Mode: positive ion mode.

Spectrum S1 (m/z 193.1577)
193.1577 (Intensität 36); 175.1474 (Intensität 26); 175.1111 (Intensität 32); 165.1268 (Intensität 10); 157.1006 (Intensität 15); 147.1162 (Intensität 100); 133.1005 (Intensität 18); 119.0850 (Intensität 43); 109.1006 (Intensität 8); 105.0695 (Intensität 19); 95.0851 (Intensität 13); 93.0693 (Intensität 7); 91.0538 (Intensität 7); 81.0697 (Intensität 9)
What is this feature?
The ion is C13H21O+. Possibly formed in the source. Estimated probability 1.00. Retention 490 s.
Peak formulas, by exact mass: m/z 81.0697 C6H9+; m/z 91.0538 C7H7+; m/z 93.0693 C7H9+; m/z 95.0851 C7H11+ loss of C6H10O; m/z 105.0695 C8H9+ loss of C5H12O; m/z 109.1006 C8H13+ loss of C5H8O; m/z 119.0850 C9H11+ loss of C4H10O; m/z 133.1005 C10H13+ loss of C3H8O; m/z 147.1162 C11H15+ loss of C2H6O; m/z 165.1268 C11H17O+ loss of C2H4; m/z 175.1474 C13H19+ loss of H2O; m/z 193.1577 C13H21O+ precursor

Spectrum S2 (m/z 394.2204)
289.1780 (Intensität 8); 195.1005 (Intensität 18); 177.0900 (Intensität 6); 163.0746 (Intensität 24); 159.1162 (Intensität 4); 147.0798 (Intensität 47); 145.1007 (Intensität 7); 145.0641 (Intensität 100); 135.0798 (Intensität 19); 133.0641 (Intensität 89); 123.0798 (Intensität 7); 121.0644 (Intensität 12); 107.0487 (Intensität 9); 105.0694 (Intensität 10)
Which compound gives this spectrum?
C21H32NO6+; most likely C21H28O6 as [M+NH4]+. No structure assigned. Estimated probability 0.99. Retention 490 s.
Peak formulas, by exact mass: m/z 105.0694 C8H9+; m/z 107.0487 C7H7O+; m/z 121.0644 C8H9O+; m/z 123.0798 C8H11O+; m/z 133.0641 C9H9O+; m/z 135.0798 C9H11O+; m/z 145.0641 C10H9O+; m/z 145.1007 C11H13+; m/z 147.0798 C10H11O+; m/z 159.1162 C12H15+; m/z 163.0746 C10H11O2+; m/z 177.0900 C11H13O2+; m/z 195.1005 C11H15O3+; m/z 289.1780 C18H25O3+

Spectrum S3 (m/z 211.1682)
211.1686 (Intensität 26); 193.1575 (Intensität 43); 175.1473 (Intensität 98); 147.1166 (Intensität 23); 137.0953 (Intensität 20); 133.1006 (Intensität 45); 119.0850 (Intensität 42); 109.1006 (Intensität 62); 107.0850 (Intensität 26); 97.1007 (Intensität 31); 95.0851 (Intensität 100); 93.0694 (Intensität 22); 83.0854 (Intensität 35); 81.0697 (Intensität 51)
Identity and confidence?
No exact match. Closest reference: 3-hydroxylauric acid, CCCCCCCCCC(O)CC(=O)O ([M+H-H2O]+ 199.1693), shifted by +12.0000 (+C). Ion formula C13H23O2+. The formula is firmer than the structure. Retention 491 s.
Peak formulas, by exact mass: m/z 81.0697 C6H9+; m/z 83.0854 C6H11+; m/z 93.0694 C7H9+; m/z 95.0851 C7H11+; m/z 97.1007 C7H13+; m/z 107.0850 C8H11+; m/z 109.1006 C8H13+; m/z 133.1006 C10H13+ loss of C3H10O2; m/z 137.0953 C9H13O+ loss of C4H10O; m/z 147.1166 C11H15+ loss of C2H8O2; m/z 175.1473 C13H19+ loss of 2 H2O; m/z 193.1575 C13H21O+ loss of H2O; m/z 211.1686 C13H23O2+ precursor

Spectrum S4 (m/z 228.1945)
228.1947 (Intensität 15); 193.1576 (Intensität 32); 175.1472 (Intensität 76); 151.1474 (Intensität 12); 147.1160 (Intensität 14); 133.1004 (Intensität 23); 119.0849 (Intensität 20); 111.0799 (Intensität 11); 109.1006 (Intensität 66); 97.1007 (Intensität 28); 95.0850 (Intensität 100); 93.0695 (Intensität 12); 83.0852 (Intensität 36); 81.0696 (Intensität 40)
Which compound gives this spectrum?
The ion is C13H26NO2+. Estimated probability 1.00. Retention 492 s.
Peak formulas, by exact mass: m/z 81.0696 C6H9+; m/z 83.0852 C6H11+; m/z 93.0695 C7H9+; m/z 95.0850 C7H11+; m/z 97.1007 C7H13+; m/z 109.1006 C8H13+; m/z 111.0799 C7H11O+; m/z 119.0849 C9H11+; m/z 133.1004 C10H13+ loss of C3H13NO2; m/z 147.1160 C11H15+ loss of C2H11NO2; m/z 151.1474 C11H19+ loss of C2H7NO2; m/z 175.1472 C13H19+ loss of 2 H2O + NH3; m/z 193.1576 C13H21O+ loss of H2O + NH3; m/z 228.1947 C13H26NO2+ precursor

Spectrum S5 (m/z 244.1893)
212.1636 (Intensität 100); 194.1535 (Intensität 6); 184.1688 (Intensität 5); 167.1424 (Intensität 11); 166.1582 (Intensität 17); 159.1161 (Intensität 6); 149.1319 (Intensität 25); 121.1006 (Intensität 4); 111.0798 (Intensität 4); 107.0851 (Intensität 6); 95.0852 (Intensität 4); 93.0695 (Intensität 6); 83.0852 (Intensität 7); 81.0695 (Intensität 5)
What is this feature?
C13H26NO3+; most likely C13H25NO3 as [M+H]+. No structure assigned. Class: Fatty Acyls. Estimated probability 1.00. Retention 496 s.
Peak formulas, by exact mass: m/z 81.0695 C6H9+; m/z 83.0852 C6H11+; m/z 93.0695 C7H9+; m/z 107.0851 C8H11+; m/z 149.1319 C11H17+ loss of C2H9NO3; m/z 159.1161 C12H15+ loss of CH11NO3; m/z 166.1582 C11H20N+ loss of C2H6O3; m/z 167.1424 C11H19O+ loss of C2H7NO2; m/z 184.1688 C11H22NO+ loss of C2H4O2; m/z 194.1535 C12H20NO+ loss of CH6O2; m/z 212.1636 C12H22NO2+ loss of CH4O

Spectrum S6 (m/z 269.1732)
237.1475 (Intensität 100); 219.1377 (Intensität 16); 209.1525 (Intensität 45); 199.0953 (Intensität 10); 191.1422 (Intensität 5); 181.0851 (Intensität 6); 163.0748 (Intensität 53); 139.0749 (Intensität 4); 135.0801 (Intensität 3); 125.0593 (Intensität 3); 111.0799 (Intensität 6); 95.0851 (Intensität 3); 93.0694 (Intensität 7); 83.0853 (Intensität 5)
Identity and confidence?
C15H25O4+; most likely C15H24O4 as [M+H]+. No structure assigned. Estimated probability 0.95. Retention 498 s.
Peak formulas, by exact mass: m/z 83.0853 C6H11+; m/z 93.0694 C7H9+; m/z 111.0799 C7H11O+; m/z 139.0749 C8H11O2+; m/z 181.0851 C10H13O3+ loss of C5H12O; m/z 191.1422 C13H19O+ loss of C2H6O3; m/z 199.0953 C10H15O4+ loss of C5H10; m/z 209.1525 C13H21O2+ loss of C2H4O2; m/z 219.1377 C14H19O2+ loss of CH6O2; m/z 237.1475 C14H21O3+ loss of CH4O

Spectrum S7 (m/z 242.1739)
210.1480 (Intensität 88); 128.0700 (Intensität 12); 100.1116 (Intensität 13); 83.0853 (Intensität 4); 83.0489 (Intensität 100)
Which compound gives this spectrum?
The ion is C13H24NO3+. Estimated probability 0.99. Retention 499 s.
Peak formulas, by exact mass: m/z 83.0489 C5H7O+; m/z 83.0853 C6H11+; m/z 100.1116 C6H14N+; m/z 128.0700 C6H10NO2+; m/z 210.1480 C12H20NO2+ loss of CH4O

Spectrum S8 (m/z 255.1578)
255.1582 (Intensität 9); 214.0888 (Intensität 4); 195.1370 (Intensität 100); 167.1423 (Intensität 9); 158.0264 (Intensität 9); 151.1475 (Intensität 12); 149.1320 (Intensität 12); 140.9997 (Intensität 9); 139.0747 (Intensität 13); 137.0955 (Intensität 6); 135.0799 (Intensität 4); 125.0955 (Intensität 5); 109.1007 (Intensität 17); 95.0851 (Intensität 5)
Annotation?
The ion is C14H23O4+. Estimated probability 0.99. Retention 503 s.
Peak formulas, by exact mass: m/z 95.0851 C7H11+; m/z 109.1007 C8H13+; m/z 125.0955 C8H13O+; m/z 135.0799 C9H11O+; m/z 137.0955 C9H13O+; m/z 139.0747 C8H11O2+; m/z 149.1320 C11H17+; m/z 151.1475 C11H19+; m/z 167.1423 C11H19O+ loss of C3H4O3; m/z 195.1370 C12H19O2+ loss of C2H4O2; m/z 255.1582 C14H23O4+ precursor

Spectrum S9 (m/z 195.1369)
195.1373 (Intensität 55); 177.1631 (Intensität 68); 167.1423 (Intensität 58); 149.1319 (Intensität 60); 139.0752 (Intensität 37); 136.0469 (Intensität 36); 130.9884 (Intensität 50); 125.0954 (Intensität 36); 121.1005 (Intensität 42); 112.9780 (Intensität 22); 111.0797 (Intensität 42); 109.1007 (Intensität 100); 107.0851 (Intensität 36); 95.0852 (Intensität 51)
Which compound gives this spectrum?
The ion is C12H19O2+. Estimated probability 1.00. Retention 504 s.
Peak formulas, by exact mass: m/z 95.0852 C7H11+; m/z 107.0851 C8H11+ loss of C4H8O2; m/z 109.1007 C8H13+ loss of C4H6O2; m/z 111.0797 C7H11O+ loss of C5H8O; m/z 121.1005 C9H13+ loss of C3H6O2; m/z 125.0954 C8H13O+ loss of C4H6O; m/z 139.0752 C8H11O2+ loss of C4H8; m/z 149.1319 C11H17+ loss of CH2O2; m/z 167.1423 C11H19O+ loss of CO; m/z 195.1373 C12H19O2+ precursor

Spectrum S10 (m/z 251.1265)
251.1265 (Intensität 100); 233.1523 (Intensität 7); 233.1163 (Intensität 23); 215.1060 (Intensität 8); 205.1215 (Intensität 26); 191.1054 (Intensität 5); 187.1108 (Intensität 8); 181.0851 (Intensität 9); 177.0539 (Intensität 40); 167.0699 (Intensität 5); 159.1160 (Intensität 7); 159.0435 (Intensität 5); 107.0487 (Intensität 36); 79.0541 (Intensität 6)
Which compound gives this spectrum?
C14H19O4+; most likely C14H18O4 as [M+H]+. No structure assigned. Estimated probability 0.83. Retention 507 s.
Peak formulas, by exact mass: m/z 79.0541 C6H7+; m/z 107.0487 C7H7O+; m/z 159.1160 C12H15+ loss of C2H4O4; m/z 167.0699 C9H11O3+ loss of C5H8O; m/z 177.0539 C10H9O3+ loss of C4H10O; m/z 181.0851 C10H13O3+ loss of C4H6O; m/z 187.1108 C13H15O+ loss of CH2O2 + H2O; m/z 191.1054 C12H15O2+ loss of C2H4O2; m/z 205.1215 C13H17O2+ loss of CH2O2; m/z 215.1060 C14H15O2+ loss of 2 H2O; m/z 233.1163 C14H17O3+ loss of H2O; m/z 251.1265 C14H19O4+ precursor

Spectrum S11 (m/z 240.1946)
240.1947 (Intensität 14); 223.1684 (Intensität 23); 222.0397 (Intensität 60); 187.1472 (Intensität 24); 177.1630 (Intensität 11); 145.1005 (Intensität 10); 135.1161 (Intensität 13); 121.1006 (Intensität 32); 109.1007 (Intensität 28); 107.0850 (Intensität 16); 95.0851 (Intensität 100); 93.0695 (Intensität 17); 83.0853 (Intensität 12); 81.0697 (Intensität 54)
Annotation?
The ion is C14H26NO2+. Estimated probability 0.99. Retention 510 s.
Peak formulas, by exact mass: m/z 81.0697 C6H9+; m/z 83.0853 C6H11+; m/z 93.0695 C7H9+; m/z 95.0851 C7H11+; m/z 107.0850 C8H11+; m/z 109.1007 C8H13+; m/z 121.1006 C9H13+; m/z 135.1161 C10H15+; m/z 145.1005 C11H13+ loss of C3H13NO2; m/z 177.1630 C13H21+ loss of CH5NO2; m/z 187.1472 C14H19+ loss of 2 H2O + NH3; m/z 223.1684 C14H23O2+ loss of NH3; m/z 240.1947 C14H26NO2+ precursor

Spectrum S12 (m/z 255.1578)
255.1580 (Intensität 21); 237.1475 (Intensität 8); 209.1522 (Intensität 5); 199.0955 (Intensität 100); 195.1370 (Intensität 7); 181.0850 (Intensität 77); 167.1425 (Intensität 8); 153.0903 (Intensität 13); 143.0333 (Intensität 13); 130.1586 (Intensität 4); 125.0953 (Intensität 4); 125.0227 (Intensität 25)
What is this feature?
The ion is C14H23O4+. Estimated probability 0.99. Retention 536 s.
Peak formulas, by exact mass: m/z 125.0227 C6H5O3+; m/z 143.0333 C6H7O4+; m/z 153.0903 C9H13O2+; m/z 167.1425 C11H19O+ loss of C3H4O3; m/z 181.0850 C10H13O3+ loss of C4H10O; m/z 195.1370 C12H19O2+ loss of C2H4O2; m/z 199.0955 C10H15O4+ loss of C4H8; m/z 209.1522 C13H21O2+ loss of CH2O2; m/z 237.1475 C14H21O3+ loss of H2O; m/z 255.1580 C14H23O4+ precursor

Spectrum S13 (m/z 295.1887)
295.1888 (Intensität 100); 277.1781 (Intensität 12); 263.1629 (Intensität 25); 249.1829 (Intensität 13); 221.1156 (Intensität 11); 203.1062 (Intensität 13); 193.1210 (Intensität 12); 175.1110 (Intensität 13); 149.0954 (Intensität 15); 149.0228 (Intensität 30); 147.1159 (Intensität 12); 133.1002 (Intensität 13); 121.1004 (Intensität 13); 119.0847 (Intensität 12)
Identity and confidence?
C17H27O4+; most likely C17H26O4 as [M+H]+. No structure assigned. Estimated probability 0.90. Retention 537 s.
Peak formulas, by exact mass: m/z 119.0847 C9H11+; m/z 121.1004 C9H13+; m/z 133.1002 C10H13+; m/z 147.1159 C11H15+; m/z 149.0228 C8H5O3+; m/z 149.0954 C10H13O+; m/z 175.1110 C12H15O+; m/z 193.1210 C12H17O2+; m/z 221.1156 C13H17O3+ loss of C4H10O; m/z 249.1829 C16H25O2+ loss of CH2O2; m/z 263.1629 C16H23O3+ loss of CH4O; m/z 277.1781 C17H25O3+ loss of H2O; m/z 295.1888 C17H27O4+ precursor
Possible structures for C17H26O4 [M+H]+ (probability): C=CC1OC2OC3(C)CCC4C(C)CCC(C1C)C24OO3 0.15; CC(C)CC12CCC3C(C)CCC4CC(=O)OC(O1)C43O2 0.04; none of these 0.81

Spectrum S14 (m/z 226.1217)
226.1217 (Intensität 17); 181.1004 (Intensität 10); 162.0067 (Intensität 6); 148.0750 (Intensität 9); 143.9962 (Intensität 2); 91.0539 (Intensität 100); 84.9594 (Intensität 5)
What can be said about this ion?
The ion is C15H16NO+. Estimated probability 1.00. Retention 538 s.
Peak formulas, by exact mass: m/z 91.0539 C7H7+; m/z 148.0750 C9H10NO+ loss of C6H6; m/z 181.1004 C14H13+ loss of CH3NO; m/z 226.1217 C15H16NO+ precursor

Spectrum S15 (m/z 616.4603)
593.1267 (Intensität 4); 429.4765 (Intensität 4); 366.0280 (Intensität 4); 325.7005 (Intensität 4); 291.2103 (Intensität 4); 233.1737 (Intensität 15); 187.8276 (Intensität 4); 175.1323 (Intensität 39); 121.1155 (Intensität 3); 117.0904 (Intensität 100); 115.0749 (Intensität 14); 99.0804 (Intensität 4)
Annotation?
PPG (10), CC(O)COC(C)COC(C)COC(C)COC(C)COC(C)COC(C)COC(C)COC(C)COC(C)CO or a close isomer (C30H62O11, [M+NH4]+). Class: Organooxygen compounds. Estimated probability 0.93. Retention 540 s.
Peak formulas, by exact mass: m/z 99.0804 C6H11O+; m/z 115.0749 C6H11O2+; m/z 117.0904 C6H13O2+; m/z 175.1323 C9H19O3+; m/z 233.1737 C12H25O4+
Possible structures for C30H62O11 [M+NH4]+ (probability): PPG (10), CC(O)COC(C)COC(C)COC(C)COC(C)COC(C)COC(C)COC(C)COC(C)COC(C)CO 0.47; CC(O)COC(C)COC(C)COC(C)COC(C)COCC(C)OCC(C)OCC(C)OCC(C)OCC(C)O 0.10; none of these 0.43

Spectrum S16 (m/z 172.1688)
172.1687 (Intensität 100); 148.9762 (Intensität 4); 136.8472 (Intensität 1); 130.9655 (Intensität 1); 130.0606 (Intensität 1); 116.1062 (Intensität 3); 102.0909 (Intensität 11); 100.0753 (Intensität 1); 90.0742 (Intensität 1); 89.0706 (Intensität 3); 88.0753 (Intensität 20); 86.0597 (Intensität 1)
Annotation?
C10H22NO+; most likely C10H21NO as [M+H]+. No structure assigned. Estimated probability 0.96. Retention 540 s.
Peak formulas, by exact mass: m/z 86.0597 C4H8NO+ loss of C6H14; m/z 88.0753 C4H10NO+ loss of C6H12; m/z 100.0753 C5H10NO+ loss of C5H12; m/z 102.0909 C5H12NO+ loss of C5H10; m/z 116.1062 C6H14NO+ loss of C4H8; m/z 172.1687 C10H22NO+ precursor
Possible structures for C10H21NO [M+H]+ (probability): Decanamide, CCCCCCCCCC(N)=O 0.12; N,N-Dimethyloctanamide, CCCCCCCC(=O)N(C)C 0.07; none of these 0.81

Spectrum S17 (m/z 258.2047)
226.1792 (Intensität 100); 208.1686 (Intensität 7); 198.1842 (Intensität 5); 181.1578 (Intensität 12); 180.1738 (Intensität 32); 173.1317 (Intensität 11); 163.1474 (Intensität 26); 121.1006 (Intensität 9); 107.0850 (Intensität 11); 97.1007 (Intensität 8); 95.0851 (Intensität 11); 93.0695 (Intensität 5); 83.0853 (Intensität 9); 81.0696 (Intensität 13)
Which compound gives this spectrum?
The ion is C14H28NO3+. Estimated probability 1.00. Retention 542 s.
Peak formulas, by exact mass: m/z 81.0696 C6H9+; m/z 83.0853 C6H11+; m/z 93.0695 C7H9+; m/z 95.0851 C7H11+; m/z 97.1007 C7H13+; m/z 107.0850 C8H11+; m/z 121.1006 C9H13+; m/z 163.1474 C12H19+ loss of C2H9NO3; m/z 173.1317 C13H17+ loss of CH11NO3; m/z 180.1738 C12H22N+ loss of C2H6O3; m/z 181.1578 C12H21O+ loss of C2H7NO2; m/z 198.1842 C12H24NO+ loss of C2H4O2; m/z 208.1686 C13H22NO+ loss of CH6O2; m/z 226.1792 C13H24NO2+ loss of CH4O

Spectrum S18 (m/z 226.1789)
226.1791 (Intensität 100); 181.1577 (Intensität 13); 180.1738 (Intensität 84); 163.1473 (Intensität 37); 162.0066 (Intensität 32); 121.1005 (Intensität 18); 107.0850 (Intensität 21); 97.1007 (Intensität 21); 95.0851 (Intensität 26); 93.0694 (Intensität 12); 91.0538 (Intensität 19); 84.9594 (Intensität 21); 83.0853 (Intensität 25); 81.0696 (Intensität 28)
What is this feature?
The ion is C13H24NO2+. Estimated probability 1.00. Retention 542 s.
Peak formulas, by exact mass: m/z 81.0696 C6H9+; m/z 83.0853 C6H11+; m/z 91.0538 C7H7+; m/z 93.0694 C7H9+; m/z 95.0851 C7H11+; m/z 97.1007 C7H13+; m/z 107.0850 C8H11+; m/z 121.1005 C9H13+; m/z 163.1473 C12H19+ loss of CH5NO2; m/z 180.1738 C12H22N+ loss of CH2O2; m/z 181.1577 C12H21O+ loss of CH3NO; m/z 226.1791 C13H24NO2+ precursor
Possible structures (probability): 13-amino-13-oxotridecanoic acid, NC(=O)CCCCCCCCCCCC(=O)O as [M+H-H2O]+ (in silico) 0.07; 12-cyanododecanoic acid, N#CCCCCCCCCCCCC(=O)O as [M+H]+ 0.04; none of these 0.89

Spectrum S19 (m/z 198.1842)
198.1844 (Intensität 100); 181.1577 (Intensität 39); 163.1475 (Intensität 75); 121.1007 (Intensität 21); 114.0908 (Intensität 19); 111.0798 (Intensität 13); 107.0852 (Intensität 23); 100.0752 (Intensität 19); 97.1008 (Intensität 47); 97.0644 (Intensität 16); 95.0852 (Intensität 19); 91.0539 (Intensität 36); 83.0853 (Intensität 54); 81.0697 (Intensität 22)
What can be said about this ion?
Level 3: related to the [M+H-H2O]+ ion of 3-hydroxylauric acid, CCCCCCCCCC(O)CC(=O)O, with +HN -O (-0.9840 Da). That gives C12H24NO+. Reads as O replaced by NH (such as acid to amide). Retention 543 s.
Peak formulas, by exact mass: m/z 81.0697 C6H9+; m/z 83.0853 C6H11+; m/z 95.0852 C7H11+; m/z 97.0644 C6H9O+; m/z 97.1008 C7H13+; m/z 100.0752 C5H10NO+ loss of C7H14; m/z 107.0852 C8H11+ loss of C4H13NO; m/z 111.0798 C7H11O+ loss of C5H13N; m/z 114.0908 C6H12NO+ loss of C6H12; m/z 121.1007 C9H13+ loss of C3H11NO; m/z 163.1475 C12H19+ loss of H2O + NH3; m/z 181.1577 C12H21O+ loss of NH3; m/z 198.1844 C12H24NO+ precursor

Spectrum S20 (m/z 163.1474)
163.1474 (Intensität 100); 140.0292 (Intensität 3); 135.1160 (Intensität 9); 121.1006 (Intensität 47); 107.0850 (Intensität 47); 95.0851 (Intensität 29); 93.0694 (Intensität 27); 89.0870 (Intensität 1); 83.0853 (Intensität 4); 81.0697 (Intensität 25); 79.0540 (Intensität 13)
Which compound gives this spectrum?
The ion is C12H19+. Estimated probability 1.00. Retention 544 s.
Peak formulas, by exact mass: m/z 79.0540 C6H7+ loss of C6H12; m/z 81.0697 C6H9+ loss of C6H10; m/z 83.0853 C6H11+ loss of C6H8; m/z 93.0694 C7H9+ loss of C5H10; m/z 95.0851 C7H11+ loss of C5H8; m/z 107.0850 C8H11+ loss of C4H8; m/z 121.1006 C9H13+ loss of C3H6; m/z 135.1160 C10H15+ loss of C2H4; m/z 163.1474 C12H19+ precursor

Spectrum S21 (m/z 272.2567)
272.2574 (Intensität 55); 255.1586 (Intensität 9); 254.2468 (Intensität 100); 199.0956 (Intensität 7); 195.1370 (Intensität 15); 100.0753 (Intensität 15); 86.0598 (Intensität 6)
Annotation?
C16H34NO2+; most likely C16H33NO2 as [M+H]+. No structure assigned. Estimated probability 0.78. Retention 546 s.
Peak formulas, by exact mass: m/z 86.0598 C4H8NO+; m/z 100.0753 C5H10NO+; m/z 254.2468 C16H32NO+ loss of H2O; m/z 272.2574 C16H34NO2+ precursor
Possible structures for C16H33NO2 [M+H]+ (probability): CCCCCCCCCCCCN1CCOC(O)C1 (in silico) 0.11; none of these 0.89

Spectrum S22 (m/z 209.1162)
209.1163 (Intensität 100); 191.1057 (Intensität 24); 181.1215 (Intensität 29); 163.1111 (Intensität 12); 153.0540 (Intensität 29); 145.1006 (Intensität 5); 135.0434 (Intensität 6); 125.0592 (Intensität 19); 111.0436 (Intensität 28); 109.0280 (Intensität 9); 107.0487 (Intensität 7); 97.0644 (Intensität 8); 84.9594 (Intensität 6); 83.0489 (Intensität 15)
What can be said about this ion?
The ion is C12H17O3+. Estimated probability 0.99. Retention 552 s.
Peak formulas, by exact mass: m/z 83.0489 C5H7O+; m/z 97.0644 C6H9O+; m/z 107.0487 C7H7O+; m/z 109.0280 C6H5O2+; m/z 111.0436 C6H7O2+ loss of C6H10O; m/z 125.0592 C7H9O2+ loss of C5H8O; m/z 135.0434 C8H7O2+ loss of C4H10O; m/z 145.1006 C11H13+ loss of CH2O2 + H2O; m/z 153.0540 C8H9O3+ loss of C4H8; m/z 163.1111 C11H15O+ loss of CH2O2; m/z 181.1215 C11H17O2+ loss of CO; m/z 191.1057 C12H15O2+ loss of H2O; m/z 209.1163 C12H17O3+ precursor

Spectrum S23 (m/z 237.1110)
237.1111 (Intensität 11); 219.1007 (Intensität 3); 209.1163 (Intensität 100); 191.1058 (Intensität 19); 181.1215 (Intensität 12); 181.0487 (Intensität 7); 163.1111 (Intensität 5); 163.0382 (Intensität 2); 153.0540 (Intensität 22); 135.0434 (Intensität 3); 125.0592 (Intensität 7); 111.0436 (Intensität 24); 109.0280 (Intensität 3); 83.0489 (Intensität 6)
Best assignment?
The ion is C13H17O4+. Estimated probability 0.99. Retention 552 s.
Peak formulas, by exact mass: m/z 83.0489 C5H7O+; m/z 111.0436 C6H7O2+; m/z 125.0592 C7H9O2+; m/z 153.0540 C8H9O3+ loss of C5H8O; m/z 163.1111 C11H15O+ loss of C2H2O3; m/z 181.0487 C9H9O4+ loss of C4H8; m/z 181.1215 C11H17O2+ loss of C2O2; m/z 191.1058 C12H15O2+ loss of CH2O2; m/z 209.1163 C12H17O3+ loss of CO; m/z 237.1111 C13H17O4+ precursor

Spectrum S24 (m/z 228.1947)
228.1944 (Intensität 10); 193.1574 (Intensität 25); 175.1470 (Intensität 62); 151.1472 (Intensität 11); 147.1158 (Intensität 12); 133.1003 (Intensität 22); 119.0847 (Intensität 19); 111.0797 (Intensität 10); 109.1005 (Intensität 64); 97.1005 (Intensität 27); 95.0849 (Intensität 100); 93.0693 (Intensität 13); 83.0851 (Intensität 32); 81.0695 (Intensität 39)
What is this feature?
The ion is C13H26NO2+. Estimated probability 1.00. Retention 558 s.
Peak formulas, by exact mass: m/z 81.0695 C6H9+; m/z 83.0851 C6H11+; m/z 93.0693 C7H9+; m/z 95.0849 C7H11+; m/z 97.1005 C7H13+; m/z 109.1005 C8H13+; m/z 111.0797 C7H11O+; m/z 119.0847 C9H11+; m/z 133.1003 C10H13+ loss of C3H13NO2; m/z 147.1158 C11H15+ loss of C2H11NO2; m/z 151.1472 C11H19+ loss of C2H7NO2; m/z 175.1470 C13H19+ loss of 2 H2O + NH3; m/z 193.1574 C13H21O+ loss of H2O + NH3; m/z 228.1944 C13H26NO2+ precursor

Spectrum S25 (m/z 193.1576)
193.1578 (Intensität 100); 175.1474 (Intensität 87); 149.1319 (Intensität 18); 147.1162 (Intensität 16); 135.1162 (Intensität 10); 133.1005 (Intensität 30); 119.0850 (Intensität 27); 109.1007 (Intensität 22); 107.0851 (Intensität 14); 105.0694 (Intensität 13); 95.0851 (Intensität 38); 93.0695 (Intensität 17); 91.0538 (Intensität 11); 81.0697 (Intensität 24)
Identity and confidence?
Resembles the [M+H-H2O]+ spectrum of FA 14:1 (m/z 209.1900); the precursor differs by -CH4. That gives C13H21O+. The formula is firmer than the structure. May be an in-source fragment of S24. Retention 559 s.
Peak formulas, by exact mass: m/z 81.0697 C6H9+; m/z 91.0538 C7H7+; m/z 93.0695 C7H9+; m/z 95.0851 C7H11+ loss of C6H10O; m/z 105.0694 C8H9+ loss of C5H12O; m/z 107.0851 C8H11+ loss of C5H10O; m/z 109.1007 C8H13+ loss of C5H8O; m/z 119.0850 C9H11+ loss of C4H10O; m/z 133.1005 C10H13+ loss of C3H8O; m/z 135.1162 C10H15+ loss of C3H6O; m/z 147.1162 C11H15+ loss of C2H6O; m/z 149.1319 C11H17+ loss of C2H4O; m/z 175.1474 C13H19+ loss of H2O; m/z 193.1578 C13H21O+ precursor

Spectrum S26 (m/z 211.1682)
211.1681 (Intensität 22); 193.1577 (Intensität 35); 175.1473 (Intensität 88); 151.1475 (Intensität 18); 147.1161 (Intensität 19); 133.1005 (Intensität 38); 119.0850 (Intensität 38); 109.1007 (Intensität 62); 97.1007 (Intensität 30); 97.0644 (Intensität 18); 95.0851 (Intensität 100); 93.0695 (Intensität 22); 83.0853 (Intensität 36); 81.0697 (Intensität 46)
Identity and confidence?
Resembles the [M+H-H2O]+ spectrum of 3-hydroxylauric acid (CCCCCCCCCC(O)CC(=O)O, m/z 199.1693); the precursor differs by +C. That gives C13H23O2+. The link is tentative. Retention 559 s.
Peak formulas, by exact mass: m/z 81.0697 C6H9+; m/z 83.0853 C6H11+; m/z 93.0695 C7H9+; m/z 95.0851 C7H11+; m/z 97.0644 C6H9O+; m/z 97.1007 C7H13+; m/z 109.1007 C8H13+; m/z 133.1005 C10H13+ loss of C3H10O2; m/z 147.1161 C11H15+ loss of C2H8O2; m/z 151.1475 C11H19+ loss of C2H4O2; m/z 175.1473 C13H19+ loss of 2 H2O; m/z 193.1577 C13H21O+ loss of H2O; m/z 211.1681 C13H23O2+ precursor

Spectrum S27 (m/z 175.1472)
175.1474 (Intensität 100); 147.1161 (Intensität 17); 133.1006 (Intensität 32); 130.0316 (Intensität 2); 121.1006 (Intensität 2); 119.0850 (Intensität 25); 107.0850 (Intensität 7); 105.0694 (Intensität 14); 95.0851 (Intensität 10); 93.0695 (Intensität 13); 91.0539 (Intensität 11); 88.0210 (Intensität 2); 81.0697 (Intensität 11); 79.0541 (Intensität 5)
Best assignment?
The ion is C13H19+. Estimated probability 1.00. Retention 559 s.
Peak formulas, by exact mass: m/z 79.0541 C6H7+ loss of C7H12; m/z 81.0697 C6H9+ loss of C7H10; m/z 91.0539 C7H7+ loss of C6H12; m/z 93.0695 C7H9+ loss of C6H10; m/z 95.0851 C7H11+ loss of C6H8; m/z 105.0694 C8H9+ loss of C5H10; m/z 107.0850 C8H11+ loss of C5H8; m/z 119.0850 C9H11+ loss of C4H8; m/z 121.1006 C9H13+ loss of C4H6; m/z 133.1006 C10H13+ loss of C3H6; m/z 147.1161 C11H15+ loss of C2H4; m/z 175.1474 C13H19+ precursor

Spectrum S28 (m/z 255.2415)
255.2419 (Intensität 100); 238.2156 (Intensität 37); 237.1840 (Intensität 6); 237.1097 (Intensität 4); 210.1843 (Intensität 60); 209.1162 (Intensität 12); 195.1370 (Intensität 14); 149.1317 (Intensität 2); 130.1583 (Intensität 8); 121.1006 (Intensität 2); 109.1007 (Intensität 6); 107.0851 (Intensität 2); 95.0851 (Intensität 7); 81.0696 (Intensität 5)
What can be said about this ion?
The ion is C15H31N2O+. Estimated probability 0.99. Retention 560 s.
Peak formulas, by exact mass: m/z 81.0696 C6H9+; m/z 95.0851 C7H11+; m/z 109.1007 C8H13+; m/z 121.1006 C9H13+; m/z 130.1583 C8H20N+; m/z 210.1843 C13H24NO+ loss of C2H7N; m/z 238.2156 C15H28NO+ loss of NH3; m/z 255.2419 C15H31N2O+ precursor

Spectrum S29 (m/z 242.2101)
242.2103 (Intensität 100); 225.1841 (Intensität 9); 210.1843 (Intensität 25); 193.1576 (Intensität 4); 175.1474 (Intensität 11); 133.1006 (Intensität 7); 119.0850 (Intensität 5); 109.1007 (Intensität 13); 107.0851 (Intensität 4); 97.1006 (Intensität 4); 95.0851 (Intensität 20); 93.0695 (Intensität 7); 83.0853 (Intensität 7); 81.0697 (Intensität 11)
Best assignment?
The ion is C14H28NO2+. Estimated probability 1.00. Retention 561 s.
Peak formulas, by exact mass: m/z 81.0697 C6H9+; m/z 83.0853 C6H11+; m/z 93.0695 C7H9+; m/z 95.0851 C7H11+; m/z 97.1006 C7H13+; m/z 107.0851 C8H11+; m/z 109.1007 C8H13+; m/z 119.0850 C9H11+; m/z 133.1006 C10H13+; m/z 175.1474 C13H19+ loss of CH9NO2; m/z 193.1576 C13H21O+ loss of CH7NO; m/z 210.1843 C13H24NO+ loss of CH4O; m/z 225.1841 C14H25O2+ loss of NH3; m/z 242.2103 C14H28NO2+ precursor

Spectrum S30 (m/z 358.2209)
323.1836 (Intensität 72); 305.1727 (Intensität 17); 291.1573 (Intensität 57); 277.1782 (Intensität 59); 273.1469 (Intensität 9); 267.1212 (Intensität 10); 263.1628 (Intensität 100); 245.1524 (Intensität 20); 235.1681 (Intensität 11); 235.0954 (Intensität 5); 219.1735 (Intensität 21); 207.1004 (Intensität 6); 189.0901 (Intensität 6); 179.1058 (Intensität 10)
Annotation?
C18H32NO6+; most likely C18H28O6 as [M+NH4]+. No structure assigned. Estimated probability 1.00. Retention 567 s.
Peak formulas, by exact mass: m/z 179.1058 C11H15O2+; m/z 189.0901 C12H13O2+; m/z 219.1735 C15H23O+; m/z 235.1681 C15H23O2+; m/z 245.1524 C16H21O2+; m/z 263.1628 C16H23O3+ loss of C2H9NO3; m/z 273.1469 C17H21O3+ loss of CH11NO3; m/z 277.1782 C17H25O3+ loss of CH7NO3; m/z 291.1573 C17H23O4+ loss of CH9NO2; m/z 305.1727 C18H25O4+ loss of 2 H2O + NH3; m/z 323.1836 C18H27O5+ loss of H2O + NH3

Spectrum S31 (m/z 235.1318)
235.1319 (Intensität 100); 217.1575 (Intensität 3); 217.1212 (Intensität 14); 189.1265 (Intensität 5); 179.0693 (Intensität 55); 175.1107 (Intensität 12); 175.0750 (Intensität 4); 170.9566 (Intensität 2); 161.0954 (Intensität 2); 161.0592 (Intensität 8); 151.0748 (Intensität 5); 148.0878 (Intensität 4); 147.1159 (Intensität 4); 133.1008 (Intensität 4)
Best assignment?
The ion is C14H19O3+. Estimated probability 1.00. Retention 568 s.
Peak formulas, by exact mass: m/z 133.1008 C10H13+; m/z 147.1159 C11H15+ loss of C3H4O3; m/z 151.0748 C9H11O2+ loss of C5H8O; m/z 161.0592 C10H9O2+ loss of C4H10O; m/z 175.0750 C11H11O2+ loss of C3H8O; m/z 175.1107 C12H15O+ loss of C2H4O2; m/z 179.0693 C10H11O3+ loss of C4H8; m/z 189.1265 C13H17O+ loss of CH2O2; m/z 217.1212 C14H17O2+ loss of H2O; m/z 235.1319 C14H19O3+ precursor

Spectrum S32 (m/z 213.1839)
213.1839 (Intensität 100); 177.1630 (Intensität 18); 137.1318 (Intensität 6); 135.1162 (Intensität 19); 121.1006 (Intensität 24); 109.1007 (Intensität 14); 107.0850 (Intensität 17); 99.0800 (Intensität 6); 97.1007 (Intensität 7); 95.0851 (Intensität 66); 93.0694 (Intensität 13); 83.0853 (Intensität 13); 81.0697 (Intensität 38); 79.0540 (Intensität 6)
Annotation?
C13H25O2+; most likely C13H24O2 as [M+H]+. No structure assigned. Estimated probability 0.90. Retention 570 s.
Peak formulas, by exact mass: m/z 79.0540 C6H7+; m/z 81.0697 C6H9+; m/z 83.0853 C6H11+; m/z 93.0694 C7H9+; m/z 95.0851 C7H11+; m/z 97.1007 C7H13+; m/z 99.0800 C6H11O+; m/z 107.0850 C8H11+; m/z 109.1007 C8H13+; m/z 135.1162 C10H15+ loss of C3H10O2; m/z 137.1318 C10H17+ loss of C3H8O2; m/z 177.1630 C13H21+ loss of 2 H2O; m/z 213.1839 C13H25O2+ precursor

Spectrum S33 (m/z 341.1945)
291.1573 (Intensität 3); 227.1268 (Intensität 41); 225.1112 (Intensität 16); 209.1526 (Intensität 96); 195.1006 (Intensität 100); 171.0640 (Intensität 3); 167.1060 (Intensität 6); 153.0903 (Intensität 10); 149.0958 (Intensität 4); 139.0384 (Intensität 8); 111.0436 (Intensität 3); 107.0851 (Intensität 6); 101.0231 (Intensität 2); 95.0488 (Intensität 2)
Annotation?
The ion is C18H29O6+. Estimated probability 0.99. Retention 570 s.
Peak formulas, by exact mass: m/z 107.0851 C8H11+; m/z 139.0384 C7H7O3+; m/z 153.0903 C9H13O2+; m/z 167.1060 C10H15O2+; m/z 195.1006 C11H15O3+; m/z 209.1526 C13H21O2+; m/z 225.1112 C12H17O4+; m/z 227.1268 C12H19O4+

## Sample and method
Source given for the study: environmental samples
Instrument: Q Exactive
Preparation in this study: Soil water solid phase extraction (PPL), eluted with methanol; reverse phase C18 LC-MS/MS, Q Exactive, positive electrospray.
Extract: solid phase extraction (PPL), methanol
Setting: Amazon rain-forest soil
Material: soil dissolved organic matter
Method: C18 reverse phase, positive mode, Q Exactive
Study: Soil DOM
